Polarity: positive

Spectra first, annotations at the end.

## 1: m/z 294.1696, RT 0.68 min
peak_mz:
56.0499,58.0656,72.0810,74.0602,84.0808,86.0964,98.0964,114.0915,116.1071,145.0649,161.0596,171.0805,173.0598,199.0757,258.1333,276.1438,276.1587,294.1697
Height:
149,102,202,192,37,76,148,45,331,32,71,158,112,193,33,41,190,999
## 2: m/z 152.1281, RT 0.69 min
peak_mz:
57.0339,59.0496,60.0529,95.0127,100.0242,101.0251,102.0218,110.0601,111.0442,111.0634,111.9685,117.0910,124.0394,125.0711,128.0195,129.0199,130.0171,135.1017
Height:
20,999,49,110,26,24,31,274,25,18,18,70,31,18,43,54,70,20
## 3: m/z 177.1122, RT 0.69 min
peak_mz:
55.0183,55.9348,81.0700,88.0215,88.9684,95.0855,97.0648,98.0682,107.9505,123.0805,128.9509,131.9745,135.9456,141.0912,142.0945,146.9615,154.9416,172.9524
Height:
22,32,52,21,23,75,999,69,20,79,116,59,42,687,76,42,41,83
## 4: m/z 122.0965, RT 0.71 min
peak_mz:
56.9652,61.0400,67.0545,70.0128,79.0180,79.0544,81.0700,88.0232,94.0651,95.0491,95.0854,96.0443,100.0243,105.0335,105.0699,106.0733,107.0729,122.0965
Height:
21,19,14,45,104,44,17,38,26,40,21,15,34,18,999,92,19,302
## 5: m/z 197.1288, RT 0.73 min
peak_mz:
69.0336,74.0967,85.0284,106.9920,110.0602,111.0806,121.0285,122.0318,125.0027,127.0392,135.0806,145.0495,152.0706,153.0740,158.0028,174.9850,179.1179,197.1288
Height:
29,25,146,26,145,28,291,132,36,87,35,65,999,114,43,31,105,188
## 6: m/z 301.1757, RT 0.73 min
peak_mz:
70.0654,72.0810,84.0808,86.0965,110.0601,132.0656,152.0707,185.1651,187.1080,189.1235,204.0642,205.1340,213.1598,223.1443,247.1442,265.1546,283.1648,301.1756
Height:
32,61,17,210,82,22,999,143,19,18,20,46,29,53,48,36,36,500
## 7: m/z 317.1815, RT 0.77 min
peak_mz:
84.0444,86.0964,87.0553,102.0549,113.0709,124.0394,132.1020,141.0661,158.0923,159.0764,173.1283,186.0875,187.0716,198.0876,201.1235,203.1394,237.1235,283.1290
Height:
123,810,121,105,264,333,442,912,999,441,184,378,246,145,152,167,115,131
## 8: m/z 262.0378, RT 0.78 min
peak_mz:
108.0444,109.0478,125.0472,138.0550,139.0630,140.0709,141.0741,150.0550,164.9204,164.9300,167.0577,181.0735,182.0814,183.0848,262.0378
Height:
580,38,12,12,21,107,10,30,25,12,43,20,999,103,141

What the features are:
1 (294.1696): Composition C16H24NO4+; not identified further.
Assigned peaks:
  56.0499 = C3H6N+
  58.0656 = C3H8N+
  72.0810 = C4H10N+
  74.0602 = C3H8NO+
  84.0808 = C5H10N+
  86.0964 = C5H12N+
  98.0964 = C6H12N+ (C10H12O4 lost)
  114.0915 = C6H12NO+ (C10H12O3 lost)
  116.1071 = C6H14NO+ (C10H10O3 lost)
  145.0649 = C10H9O+ (C6H15NO3 lost)
  161.0596 = C10H9O2+ (C6H15NO2 lost)
  199.0757 = C13H11O2+ (C3H13NO2 lost)
  276.1587 = C16H22NO3+ (H2O lost)
  294.1697 = precursor
2 (152.1281): Ion C6H18NO3+, likely [M+NH4]+ of C6H14O3; structure open. Likely class: Organooxygen compounds. Confidence 0.96.
Assigned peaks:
  59.0496 = C3H7O+ (C3H11NO2 lost)
  117.0910 = C6H13O2+ (H2O + NH3 lost)
Ranked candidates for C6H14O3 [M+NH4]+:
  poly(propylene glycol) macromolecule, CC(O)COC(C)CO: 0.12
  1,1'-oxydi-2-propanol, CC(O)COCC(C)O: 0.07
  something else: 0.81
3 (177.1122): Ion C8H17O4+, likely [M+H]+ of C8H16O4; structure open.
Assigned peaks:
  81.0700 = C6H9+ (C2H8O4 lost)
  95.0855 = C7H11+ (CH6O4 lost)
  97.0648 = C6H9O+ (C2H8O3 lost)
  123.0805 = C8H11O+ (3 H2O lost)
  141.0912 = C8H13O2+ (2 H2O lost)
Ranked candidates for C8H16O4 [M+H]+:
  CC(O)C1(O)CCC(O)OC1C (in silico): 0.18
  2,3-Dihydropyrenophorolic acid, CC(O)CCC(O)CCC(=O)O: 0.04
  something else: 0.78
4 (122.0965): Composition C8H12N+; not identified further. Likely class: Benzene and substituted derivatives. Confidence 1.00.
Assigned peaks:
  79.0544 = C6H7+ (C2H5N lost)
  105.0699 = C8H9+ (NH3 lost)
  122.0965 = precursor
5 (197.1288): Composition C10H17N2O2+; not identified further. Confidence 0.97.
Assigned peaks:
  85.0284 = C4H5O2+ (C6H12N2 lost)
  110.0602 = C6H8NO+ (C4H9NO lost)
  152.0706 = C8H10NO2+ (C2H7N lost)
  179.1179 = C10H15N2O+ (H2O lost)
  197.1288 = precursor
Ranked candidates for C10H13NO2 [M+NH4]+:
  phenacetin, CCOc1ccc(NC(C)=O)cc1: 0.20
  something else: 0.80
6 (301.1757): Best ion formula, uncertain: C14H25N2O5+. Confidence 0.58.
Assigned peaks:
  72.0810 = C4H10N+
  86.0965 = C5H12N+
  110.0601 = C6H8NO+ (C8H17NO4 lost)
  152.0707 = C8H10NO2+ (C6H15NO3 lost)
  185.1651 = C10H21N2O+ (C4H4O4 lost)
  205.1340 = C12H17N2O+ (C2H8O4 lost)
  223.1443 = C12H19N2O2+ (C2H6O3 lost)
  247.1442 = C14H19N2O2+ (3 H2O lost)
  301.1756 = precursor
7 (317.1815): Ion C13H25N4O5+, likely [M+H]+ of C13H24N4O5; structure open. Likely class: Polypeptides. Confidence 0.98.
Assigned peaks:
  84.0444 = C4H6NO+
  86.0964 = C5H12N+
  87.0553 = C3H7N2O+
  102.0549 = C4H8NO2+
  113.0709 = C5H9N2O+
  124.0394 = C6H6NO2+ (C7H19N3O3 lost)
  132.1020 = C6H14NO2+ (C7H11N3O3 lost)
  141.0661 = C6H9N2O2+ (C7H16N2O3 lost)
  158.0923 = C6H12N3O2+ (C7H13NO3 lost)
  159.0764 = C6H11N2O3+ (C7H14N2O2 lost)
  173.1283 = C8H17N2O2+ (C5H8N2O3 lost)
  186.0875 = C7H12N3O3+ (C6H13NO2 lost)
  187.0716 = C7H11N2O4+ (C6H14N2O lost)
  198.0876 = C8H12N3O3+ (C5H13NO2 lost)
  201.1235 = C9H17N2O3+ (C4H8N2O2 lost)
  203.1394 = C9H19N2O3+ (C4H6N2O2 lost)
  237.1235 = C12H17N2O3+ (CH8N2O2 lost)
Ranked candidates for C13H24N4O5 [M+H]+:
  Asn-Ala-Ile, CCC(C)C(NC(=O)C(C)NC(=O)C(N)CC(N)=O)C(=O)O: 0.11
  Asn-Ala-Leu, CC(C)CC(NC(=O)C(C)NC(=O)C(N)CC(N)=O)C(=O)O: 0.11
  something else: 0.78
8 (262.0378): Ion C9H12NO6S+, likely [M+H]+ of C9H11NO6S; structure open. Likely class: Organic sulfuric acids and derivatives.
Assigned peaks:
  108.0444 = C6H6NO+ (C3H6O5S lost)
  140.0709 = C7H10NO2+ (C2H2O4S lost)
  182.0814 = C9H12NO3+ (SO3 lost)
  262.0378 = precursor
Ranked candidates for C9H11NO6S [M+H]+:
  (4-acetamido-2-methoxyphenyl) hydrogen sulfate, COc1cc(NC(C)=O)ccc1OS(=O)(=O)O: 0.44
  COc1ccc(NC(C)=O)cc1OS(=O)(=O)O (in silico): 0.08
  something else: 0.48
